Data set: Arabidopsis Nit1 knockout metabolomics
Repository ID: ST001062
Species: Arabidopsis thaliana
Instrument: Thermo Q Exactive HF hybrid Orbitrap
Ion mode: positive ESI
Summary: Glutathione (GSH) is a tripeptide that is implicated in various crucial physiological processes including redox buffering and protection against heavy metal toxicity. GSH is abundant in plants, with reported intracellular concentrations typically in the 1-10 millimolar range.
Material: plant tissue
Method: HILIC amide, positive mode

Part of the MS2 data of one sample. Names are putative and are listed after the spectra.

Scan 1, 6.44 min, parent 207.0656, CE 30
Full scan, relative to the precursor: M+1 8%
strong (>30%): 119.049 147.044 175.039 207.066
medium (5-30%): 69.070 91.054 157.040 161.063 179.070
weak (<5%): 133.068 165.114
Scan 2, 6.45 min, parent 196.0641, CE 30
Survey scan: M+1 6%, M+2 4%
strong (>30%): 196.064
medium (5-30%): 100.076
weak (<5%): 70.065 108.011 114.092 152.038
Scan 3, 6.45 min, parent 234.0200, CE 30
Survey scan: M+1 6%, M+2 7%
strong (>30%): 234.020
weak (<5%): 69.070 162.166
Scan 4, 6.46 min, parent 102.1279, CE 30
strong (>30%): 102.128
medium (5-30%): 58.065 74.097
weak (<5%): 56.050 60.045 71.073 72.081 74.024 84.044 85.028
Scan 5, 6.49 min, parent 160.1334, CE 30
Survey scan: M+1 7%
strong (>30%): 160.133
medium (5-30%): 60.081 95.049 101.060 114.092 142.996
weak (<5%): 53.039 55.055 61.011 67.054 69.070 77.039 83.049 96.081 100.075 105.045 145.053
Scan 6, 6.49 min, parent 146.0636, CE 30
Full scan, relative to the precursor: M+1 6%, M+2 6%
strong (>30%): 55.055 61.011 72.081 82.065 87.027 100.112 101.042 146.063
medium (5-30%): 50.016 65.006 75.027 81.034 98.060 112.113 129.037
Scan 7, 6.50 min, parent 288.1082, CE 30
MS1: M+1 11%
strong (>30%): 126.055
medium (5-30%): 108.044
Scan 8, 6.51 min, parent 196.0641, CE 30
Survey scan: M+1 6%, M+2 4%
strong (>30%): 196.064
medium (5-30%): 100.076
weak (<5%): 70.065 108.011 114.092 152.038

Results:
1 (207.0656): Ion formula C11H11O4+; adduct and structure open. Likely class: Cinnamic acids and derivatives. Possibly formed in the source.
Annotated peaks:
- 91.054 C7H7+
- 119.049 C8H7O+ loss of C3H4O3
- 147.044 C9H7O2+ loss of C2H4O2
- 175.039 C10H7O3+ loss of CH4O
- 179.070 C10H11O3+ loss of CO
- 207.066 C11H11O4+ (precursor)
2 (196.0641): MES, C6H13NO4S, [M+H]+, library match (level 2). SMILES O=S(=O)(O)CCN1CCOCC1. Class: Oxazinanes.
Annotated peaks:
- 70.065 C4H8N+
- 100.076 C5H10NO+ methylene-morpholinium
- 108.011 C2H6NO2S+ loss of C4H8O2
- 114.092 C6H12NO+ loss of H2O3S
- 152.038 C4H10NO3S+ loss of C2H4O
- 196.064 C6H14NO4S+ (precursor)
3 (234.0200): Best structure, with high confidence: MES, O=S(=O)(O)CCN1CCOCC1 (C6H13NO4S, [M+K]+). Likely class: Oxazinanes. This ion alone may not settle the call.
Annotated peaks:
- 69.070 C5H9+
- 234.020 C6H13KNO4S+ (precursor)
4 (102.1279): C6H16N+; most likely C6H15N as [M+H]+. No structure assigned. Likely class: Organonitrogen compounds.
Annotated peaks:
- 58.065 C3H8N+ loss of C3H8
- 72.081 C4H10N+ loss of C2H6
- 74.097 C4H12N+ loss of C2H4
- 102.128 C6H16N+ (precursor)
Ranked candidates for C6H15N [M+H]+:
- Triethylamine, CCN(CC)CC, p=0.45
- something else, p=0.55
5 (160.1334): Ion formula C8H18NO2+; adduct and structure open.
Annotated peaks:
- 53.039 C4H5+
- 55.055 C4H7+
- 60.081 C3H10N+
- 69.070 C5H9+ loss of C3H9NO2
- 83.049 C5H7O+ loss of C3H11NO
- 96.081 C6H10N+ loss of C2H8O2
- 100.075 C5H10NO+ loss of C3H8O
- 101.060 C5H9O2+ loss of C3H9N
- 114.092 C6H12NO+ loss of C2H6O
- 160.133 C8H18NO2+ (precursor)
6 (146.0636): Ion formula C6H12NOS+; adduct and structure open. Likely class: Sulfoxides.
Annotated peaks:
- 55.055 C4H7+ loss of C2H5NOS
- 61.011 C2H5S+ loss of C4H7NO
- 65.006 CH5OS+ loss of C5H7N
- 72.081 C4H10N+ loss of C2H2OS
- 75.027 C3H7S+ loss of C3H5NO
- 81.034 C5H5O+ loss of CH7NS
- 82.065 C5H8N+ loss of CH4OS
- 87.027 C4H7S+ loss of C2H5NO
- 98.060 C5H8NO+ loss of CH4S
- 101.042 C5H9S+ loss of CH3NO
- 129.037 C6H9OS+ loss of NH3
- 146.063 C6H12NOS+ (precursor)
7 (288.1082): C12H18NO7+; most likely C12H17NO7 as [M+H]+. No structure assigned.
Annotated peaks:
- 108.044 C6H6NO+
- 126.055 C6H8NO2+
8 (196.0641): [M+H]+ of MES (C6H13NO4S); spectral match. O=S(=O)(O)CCN1CCOCC1.
Annotated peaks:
- 70.065 C4H8N+
- 100.076 C5H10NO+ methylene-morpholinium
- 108.011 C2H6NO2S+ loss of C4H8O2
- 114.092 C6H12NO+ loss of H2O3S
- 152.038 C4H10NO3S+ loss of C2H4O
- 196.064 C6H14NO4S+ (precursor)
